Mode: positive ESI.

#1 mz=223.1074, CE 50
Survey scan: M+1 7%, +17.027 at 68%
120.0806	100 (C8H10N+ phenylalanine immonium)
166.0861	14 (C9H12NO2+ from *NC(Cc1ccccc1)C(=O)O)
103.0540	5 (C8H7+ loss of C3H8N2O3)
-> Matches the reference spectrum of Glycyl-L-phenylalanine. Formula C11H14N2O3, ion [M+H]+, structure NCC(=O)NC(Cc1ccccc1)C(=O)O. Compound class: Organic acids and derivatives > Carboxylic acids and derivatives. Retention 7.0 min.

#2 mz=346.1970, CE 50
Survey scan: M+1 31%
72.0807	100 (C4H10N+)
84.0442	31 (C4H6NO+)
183.1128	25 (C9H15N2O2+ loss of C6H13NO4)
201.1230	21 (C9H17N2O3+ loss of C6H11NO3)
118.0860	11 (C5H12NO2+)
55.0541	10 (C4H7+)
102.0549	10 (C4H8NO2+)
138.0914	8 (C8H12NO+)
156.1019	7 (C8H14NO2+ loss of C7H14N2O4)
56.0494	4
86.0963	3
-> C15H28N3O6+; most likely C15H27N3O6 as [M+H]+. No structure assigned. Likely class: Polypeptides. Retention 7.0 min.
Structure candidates for C15H27N3O6 [M+H]+, most likely first: Glu-Val-Val, CC(C)C(NC(=O)C(NC(=O)C(N)CCC(=O)O)C(C)C)C(=O)O (0.49); Val-Glu-Val, CC(C)C(N)C(=O)NC(CCC(=O)O)C(=O)NC(C(=O)O)C(C)C (0.06); none of these (0.45)

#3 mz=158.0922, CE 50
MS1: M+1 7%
158.0923	100 (C6H12N3O2+ (precursor))
112.0868	94 (C5H10N3+ loss of CH2O2)
70.0650	86 (C4H8N+ loss of C2H4N2O2)
141.0654	7 (C6H9N2O2+ loss of NH3)
85.0760	4 (C4H9N2+ loss of C2H3NO2)
71.0492	4 (C4H7O+ loss of C2H5N3O)
95.0602	3
115.0863	3
-> Composition C6H12N3O2+; not identified further. Likely class: Carboxylic acids and derivatives. Retention 6.9 min.

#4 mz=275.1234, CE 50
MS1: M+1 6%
84.0807	100 (C5H10N+ loss of C6H9NO6)
84.0443	66 (C4H6NO+ loss of C7H13NO5)
56.0494	29 (C3H6N+)
58.0651	28 (C3H8N+)
148.0606	23 (C5H10NO4+ loss of C6H9NO2)
82.0650	22 (C5H8N+ loss of C6H11NO6)
130.0500	17 (C5H8NO3+ loss of C6H11NO3)
100.0755	15 (C5H10NO+ loss of C6H9NO5)
102.0550	15 (C4H8NO2+ loss of C7H11NO4)
174.0763	8 (C7H12NO4+ loss of C4H7NO2)
129.1026	7 (C6H13N2O+ loss of C5H6O5)
128.0708	6 (C6H10NO2+ loss of C5H9NO4)
72.0807	5 (C4H10N+)
170.0448	5 (C7H8NO4+ loss of C4H11NO2)
70.0652	5 (C4H8N+)
130.0858	4
98.0968	3
156.0653	3
-> C11H19N2O6+; most likely C11H18N2O6 as [M+H]+. No structure assigned. Likely class: Carboxylic acids and derivatives. Retention 7.0 min.

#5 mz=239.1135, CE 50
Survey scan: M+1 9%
110.0712	100 (C5H8N3+ loss of C5H7NO3)
195.0875	69 (C8H11N4O2+ loss of C2H4O)
122.0712	65 (C6H8N3+ loss of C4H7NO3)
167.0926	48 (C7H11N4O+ loss of C3H4O2)
239.1138	34 (C10H15N4O3+ (precursor))
82.0524	29
150.0661	18 (C7H8N3O+ loss of C3H7NO2)
95.0604	14 (C5H7N2+ loss of C5H8N2O3)
178.0610	13 (C8H8N3O2+ loss of C2H7NO)
148.0867	12 (C8H10N3+ loss of C2H5NO3)
221.1032	11 (C10H13N4O2+ loss of H2O)
81.0445	10 (C4H5N2+ loss of C6H10N2O3)
193.1090	10 (C9H13N4O+ loss of CH2O2)
83.0602	9 (C4H7N2+ loss of C6H8N2O3)
166.0611	8 (C7H8N3O2+ loss of C3H7NO)
166.0970	7 (C8H12N3O+ loss of C2H3NO2)
74.0601	6 (C3H8NO+ loss of C7H7N3O2)
93.0450	5 (C5H5N2+ loss of C5H10N2O3)
136.0509	5 (C6H6N3O+ loss of C4H9NO2)
121.0398	4 (C6H5N2O+ loss of C4H10N2O2)
138.0666	4
109.0638	3
-> C10H15N4O3+; most likely C10H14N4O3 as [M+H]+. No structure assigned. Likely class: Carboxylic acids and derivatives. Retention 7.0 min.
Structure candidates, most likely first: CC(O)C1NC(=O)C(Cc2cnc[nH]2)NC1=O as [M+H]+ (in silico) (0.13); Thr-His, CC(O)C(N)C(=O)NC(Cc1cnc[nH]1)C(=O)O as [M+H-H2O]+ (0.10); none of these (0.77)

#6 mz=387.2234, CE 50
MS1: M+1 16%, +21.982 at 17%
70.0650	100 (C4H8N+)
187.1075	43 (C8H15N2O3+)
173.1285	14 (C8H17N2O2+)
72.0807	12 (C4H10N+)
74.0599	8 (C3H8NO+)
101.0707	4 (C4H9N2O+)
128.1071	4
-> C17H31N4O6+; most likely C17H30N4O6 as [M+H]+. No structure assigned. Retention 7.0 min.
Structure candidates for C17H30N4O6 [M+H]+, most likely first: CC(NC(=O)C1CCCN1C(=O)C(NC(=O)C(N)C(C)O)C(C)C)C(=O)O (in silico) (0.18); CC(C)C(NC(=O)C(N)C(C)O)C(=O)N1CCCC1C(=O)N(C)CC(=O)O (0.06); none of these (0.76)

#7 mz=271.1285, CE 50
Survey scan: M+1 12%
70.0650	100 (C4H8N+)
174.0760	26 (C7H12NO4+ loss of C5H7NO)
84.0443	18 (C4H6NO+ loss of C8H13NO4)
96.0808	11 (C6H10N+ loss of C6H9NO5)
128.0707	9 (C6H10NO2+ loss of C6H9NO3)
82.0653	6 (C5H8N+ loss of C7H11NO5)
156.0656	5 (C7H10NO3+ loss of C5H9NO2)
112.1123	4
110.0600	3
-> C12H19N2O5+; most likely C12H18N2O5 as [M+H]+. No structure assigned. Likely class: Carboxylic acids and derivatives. Retention 7.0 min.

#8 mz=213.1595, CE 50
70.0650	100 (C4H8N+ loss of C7H13NO2)
116.0705	12 (C5H10NO2+ loss of C6H11N)
-> Composition C11H21N2O2+; not identified further. Retention 7.0 min.

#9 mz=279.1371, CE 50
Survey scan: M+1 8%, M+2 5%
56.0494	100 (C3H6N+)
74.0600	96 (C3H8NO+)
215.1389	92 (C10H19N2O3+ loss of CH4OS)
70.0650	64 (C4H8N+)
141.1021	61 (C7H13N2O+ loss of C4H10O3S)
169.1333	54 (C9H17N2O+ loss of C2H6O3S)
86.0963	42 (C5H12N+ loss of C6H11NO4S)
113.1072	36 (C6H13N2+ loss of C5H10O4S)
85.0396	34 (C3H5N2O+ loss of C8H18O3S)
136.0754	27 (C8H10NO+ loss of C3H13NO3S)
120.0807	21 (C8H10N+ loss of C3H13NO4S)
84.0443	20 (C4H6NO+ loss of C7H17NO3S)
96.0805	20 (C6H10N+ loss of C5H13NO4S)
69.0699	19 (C5H9+)
116.0703	16 (C5H10NO2+ loss of C6H13NO2S)
152.1071	16 (C9H14NO+ loss of C2H9NO3S)
124.1125	10 (C8H14N+ loss of C3H9NO4S)
233.1319	10 (C10H21N2O2S+ loss of CH2O2)
124.0759	9 (C7H10NO+ loss of C4H13NO3S)
91.0543	9 (C7H7+ loss of C4H16N2O4S)
73.0397	9 (C2H5N2O+)
119.0493	6 (C8H7O+ loss of C3H16N2O3S)
-> C11H23N2O4S+; most likely C11H22N2O4S as [M+H]+. No structure assigned. Likely class: Carboxylic acids and derivatives. Retention 7.0 min.

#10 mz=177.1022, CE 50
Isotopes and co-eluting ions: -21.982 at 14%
120.0807	100 (C8H10N+ loss of C2H3NO)
103.0539	13 (C8H7+ loss of C2H6N2O)
-> Composition C10H13N2O+; not identified further. Possibly formed in the source. Retention 7.1 min.

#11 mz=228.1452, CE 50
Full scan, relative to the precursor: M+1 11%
169.0970	100 (C8H13N2O2+ loss of CH5N3)
141.1021	59 (C7H13N2O+ loss of C2H5N3O)
228.1454	33 (C9H18N5O2+ (precursor))
98.0599	29 (C5H8NO+ loss of C4H10N4O)
99.0552	17 (C4H7N2O+ loss of C5H11N3O)
70.0650	9 (C4H8N+ loss of C5H10N4O2)
211.1190	7 (C9H15N4O2+ loss of NH3)
60.0555	6
-> C9H18N5O2+; most likely C9H17N5O2 as [M+H]+. No structure assigned. Likely class: Carboxylic acids and derivatives. Retention 7.1 min.
Structure candidates for C9H17N5O2 [M+H]+, most likely first: CC1NC(=O)C(CCCNC(=N)N)NC1=O (in silico) (0.15); none of these (0.85)

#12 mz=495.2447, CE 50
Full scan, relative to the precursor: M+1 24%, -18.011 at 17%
72.0807	100 (C4H10N+)
203.1028	54 (C8H15N2O4+)
74.0600	43 (C3H8NO+)
140.0704	36 (C7H10NO2+)
231.0978	32 (C9H15N2O5+)
70.0651	23 (C4H8N+)
84.0442	20 (C4H6NO+)
120.0805	18 (C8H10N+)
102.0550	14 (C4H8NO2+)
168.0658	12 (C8H10NO3+)
56.0495	12 (C3H6N+)
185.0924	11 (C8H13N2O3+)
101.0711	11 (C4H9N2O+)
166.0867	10 (C9H12NO2+)
55.0544	9 (C4H7+)
112.0756	8 (C6H10NO+)
265.1554	6 (C14H21N2O3+)
201.1237	5 (C9H17N2O3+)
127.0870	5 (C6H11N2O+)
124.0761	4 (C7H10NO+)
112.0392	4
119.0811	4
-> C23H35N4O8+; most likely C23H34N4O8 as [M+H]+. No structure assigned. Likely class: Carboxylic acids and derivatives. Retention 7.0 min.
Structure candidates for C23H34N4O8 [M+H]+, most likely first: CC(C)C(NC(=O)C(CCC(=O)O)NC(=O)C(N)C(C)O)C(=O)NC(Cc1ccccc1)C(=O)O (in silico) (0.22); none of these (0.78)

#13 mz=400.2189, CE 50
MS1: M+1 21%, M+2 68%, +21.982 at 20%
70.0650	100 (C4H8N+)
169.1331	18 (C9H17N2O+)
127.0866	9 (C6H11N2O+)
155.0815	7 (C7H11N2O2+)
72.0806	5 (C4H10N+)
272.1601	4
84.0805	3
86.0964	3
226.1182	3
197.1278	3
-> C17H30N5O6+; most likely C17H29N5O6 as [M+H]+. No structure assigned. Likely class: Polypeptides. Retention 7.0 min.
Structure candidates for C17H29N5O6 [M+H]+, most likely first: CC(N)C(=O)NCC(=O)N1CCCC1C(=O)NC(C(=O)NCC(=O)O)C(C)C (in silico) (0.15); CC(NC(=O)CN)C(=O)N1CCCC1C(=O)NC(C(=O)NCC(=O)O)C(C)C (in silico) (0.03); none of these (0.82)

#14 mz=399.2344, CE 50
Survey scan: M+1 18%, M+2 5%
70.0650	100 (C4H8N+)
286.1508	61
86.0963	53 (C5H12N+)
399.2346	50 (C17H31N6O5+ (precursor))
84.0443	50 (C4H6NO+)
158.0920	21 (C6H12N3O2+)
116.0702	19 (C5H10NO2+)
197.1284	19 (C10H17N2O2+)
112.0870	18 (C5H10N3+)
115.0866	17 (C5H11N2O+)
129.0659	15 (C5H9N2O2+)
209.0916	15
175.1188	11 (C6H15N4O2+)
181.0981	10
95.0605	9 (C5H7N2+)
60.0557	7
132.1018	7
251.1153	7
268.1394	6
227.1026	6
71.0491	6 (C4H7O+)
113.0710	5 (C5H9N2O+)
-> [M+H]+ of C17H30N6O5. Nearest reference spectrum Pyroglutamylisoleucylarginine, CCC(C)C(NC(=O)C1CCC(=O)N1)C(=O)NC(CCCN=C(N)N)C(=O)O; the fit is partial, so an isomer is as likely. (Organic Polymers / Polypeptides). Retention 7.1 min.

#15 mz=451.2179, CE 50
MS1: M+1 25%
120.0806	100 (C8H10N+)
72.0807	85 (C4H10N+)
219.1501	19
187.0711	9 (C7H11N2O4+)
102.0549	8 (C4H8NO2+)
159.0757	8 (C6H11N2O3+)
84.0443	8 (C4H6NO+)
74.0602	7 (C3H8NO+)
141.0655	6 (C6H9N2O2+)
55.0542	6 (C4H7+)
231.7828	6
146.8394	5
70.0655	5 (C4H8N+)
55.9284	5
93.0773	5
-> Composition C21H31N4O7+; not identified further. Likely class: Polypeptides. Retention 7.0 min.

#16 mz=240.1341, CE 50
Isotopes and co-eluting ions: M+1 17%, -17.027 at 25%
240.1351	100 (C11H18N3O3+ (precursor))
84.0807	80 (C5H10N+ loss of C6H8N2O3)
195.1125	51 (C10H15N2O2+ loss of CH3NO)
194.1292	44 (C10H16N3O+ loss of CH2O2)
83.0603	41 (C4H7N2+ loss of C7H11NO3)
223.1074	39 (C11H15N2O3+ loss of NH3)
129.0659	34 (C5H9N2O2+ loss of C6H9NO)
149.1070	28 (C9H13N2+ loss of C2H5NO3)
196.0909	17
111.0750	14
110.0715	11 (C5H8N3+ loss of C6H10O3)
123.0745	10
168.0962	9
177.1030	8 (C10H13N2O+ loss of CH5NO2)
82.0527	8
82.0652	6 (C5H8N+ loss of C6H10N2O3)
151.0690	6
56.0494	6 (C3H6N+ loss of C8H12N2O3)
205.0981	5
151.0850	3
64.9742	3
185.0308	3
-> Composition C11H18N3O3+; not identified further. Likely class: Carboxylic acids and derivatives. Retention 7.0 min.

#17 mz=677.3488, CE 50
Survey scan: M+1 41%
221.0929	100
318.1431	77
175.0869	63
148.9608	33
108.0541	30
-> No confident match or formula. Retention 6.9 min.

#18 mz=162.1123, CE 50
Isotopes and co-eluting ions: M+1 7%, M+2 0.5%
162.1123	100 (C7H16NO3+ (precursor))
103.0388	55 (C4H7O3+ loss of C3H9N)
60.0807	53 (C3H10N+ loss of C4H6O3)
85.0283	28 (C4H5O2+ loss of C3H11NO)
43.0178	23 (C2H3O+ loss of C5H13NO2)
102.0912	21 (C5H12NO+ loss of C2H4O2)
57.0334	6 (C3H5O+ loss of C4H11NO2)
-> Composition C7H16NO3+; not identified further. Likely class: Organonitrogen compounds. Retention 7.1 min.

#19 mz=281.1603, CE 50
72.0807	100 (C4H10N+)
95.0603	26 (C5H7N2+ loss of C8H14N2O3)
55.0542	19 (C4H7+)
136.0756	10 (C8H10NO+ loss of C5H11N3O2)
122.0712	10 (C6H8N3+ loss of C7H13NO3)
110.0710	7 (C5H8N3+ loss of C8H13NO3)
107.0602	6 (C6H7N2+ loss of C7H14N2O3)
182.0807	5 (C9H12NO3+ loss of C4H9N3)
165.0549	5 (C9H9O3+ loss of C4H12N4)
98.0962	3
-> Composition C13H21N4O3+; not identified further. Another ion of the same compound would help confirm this. Retention 7.0 min.

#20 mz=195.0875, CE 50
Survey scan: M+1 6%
110.0712	100 (C5H8N3+ loss of C3H3NO2)
122.0712	93 (C6H8N3+ loss of C2H3NO2)
82.0525	58
195.0879	54 (C8H11N4O2+ (precursor))
167.0926	49 (C7H11N4O+ loss of CO)
150.0665	28 (C7H8N3O+ loss of CH3NO)
95.0604	17 (C5H7N2+ loss of C3H4N2O2)
178.0612	14 (C8H8N3O2+ loss of NH3)
70.0650	9 (C4H8N+ loss of C4H3N3O2)
166.0609	8 (C7H8N3O2+ loss of CH3N)
81.0449	6 (C4H5N2+ loss of C4H6N2O2)
83.0417	5
189.1652	4
-> Composition C8H11N4O2+; not identified further. Likely class: Carboxylic acids and derivatives. Possibly formed in the source. Retention 7.0 min.

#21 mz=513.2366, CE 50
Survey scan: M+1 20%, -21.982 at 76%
72.0806	100 (C4H10N+)
56.0494	87 (C3H6N+)
74.0598	80 (C3H8NO+)
173.1286	79 (C8H17N2O2+)
70.0651	76 (C4H8N+)
249.1241	64 (C13H17N2O3+)
110.0714	57 (C5H8N3+)
175.0870	46 (C10H11N2O+)
91.0544	35 (C7H7+)
120.0809	34 (C8H10N+)
201.1237	26 (C9H17N2O3+)
203.1176	24 (C12H15N2O+)
313.1232	20
101.0716	18 (C4H9N2O+)
202.9508	17
166.0868	17 (C9H12NO2+)
103.0824	15
90.8766	14
-> C23H37N4O7S+; most likely C23H36N4O7S as [M+H]+. No structure assigned. Likely class: Polypeptides. Retention 7.0 min.

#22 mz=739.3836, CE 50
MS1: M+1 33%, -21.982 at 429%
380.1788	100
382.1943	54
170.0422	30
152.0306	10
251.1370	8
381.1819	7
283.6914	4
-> No confident match or formula. Retention 6.9 min.

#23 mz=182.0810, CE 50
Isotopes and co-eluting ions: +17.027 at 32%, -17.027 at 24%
136.0756	100 (C8H10NO+ loss of CH2O2)
123.0439	66 (C7H7O2+ loss of C2H5NO)
119.0490	51 (C8H7O+ loss of CH5NO2)
91.0540	50 (C7H7+ loss of C2H5NO3)
95.0490	24 (C6H7O+ loss of C3H5NO2)
165.0539	21 (C9H9O3+ loss of NH3)
147.0439	15 (C9H7O2+ loss of H2O + NH3)
103.0545	4 (C8H7+ loss of CH5NO3)
107.0492	3 (C7H7O+ loss of C2H5NO2)
-> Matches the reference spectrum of Tyrosine. Formula C9H11NO3, ion [M+H]+, structure NC(Cc1ccc(O)cc1)C(=O)O. (Organic acids and derivatives > Carboxylic acids and derivatives). Retention 6.9 min.

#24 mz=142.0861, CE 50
70.0651	100 (C4H8N+ loss of C3H4O2)
142.0863	71 (C7H12NO2+ (precursor))
96.0808	40 (C6H10N+ loss of CH2O2)
114.0913	10 (C6H12NO+ loss of CO)
69.0572	9
-> Composition C7H12NO2+; not identified further. Retention 7.1 min.
Structure candidates for C7H11NO2 [M+H]+, most likely first: CC1OC(=O)C2CCCN12 (0.14); none of these (0.86)

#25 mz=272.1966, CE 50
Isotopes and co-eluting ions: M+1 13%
84.0807	100 (C5H10N+ loss of C8H16N2O3)
110.0963	58 (C7H12N+ loss of C6H14N2O3)
70.0650	55 (C4H8N+)
58.0650	48 (C3H8N+)
173.1283	14 (C8H17N2O2+ loss of C5H9NO)
127.0867	13 (C6H11N2O+ loss of C7H15NO2)
255.1708	12 (C13H23N2O3+ loss of NH3)
72.0807	10 (C4H10N+)
82.0650	7 (C5H8N+ loss of C8H18N2O3)
127.1227	7 (C7H15N2+ loss of C6H11NO3)
272.1961	6 (C13H26N3O3+ (precursor))
56.0494	5 (C3H6N+)
98.0966	5 (C6H12N+ loss of C7H14N2O3)
130.0864	4 (C6H12NO2+ loss of C7H14N2O)
155.0812	3
-> C13H26N3O3+; most likely C13H25N3O3 as [M+H]+. No structure assigned. Likely class: Carboxylic acids and derivatives. Retention 7.1 min.

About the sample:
Instrument: Thermo Orbitrap Exploris 240
Run type: pooled QC
Sample metadata: material: Bacterial cells
Title: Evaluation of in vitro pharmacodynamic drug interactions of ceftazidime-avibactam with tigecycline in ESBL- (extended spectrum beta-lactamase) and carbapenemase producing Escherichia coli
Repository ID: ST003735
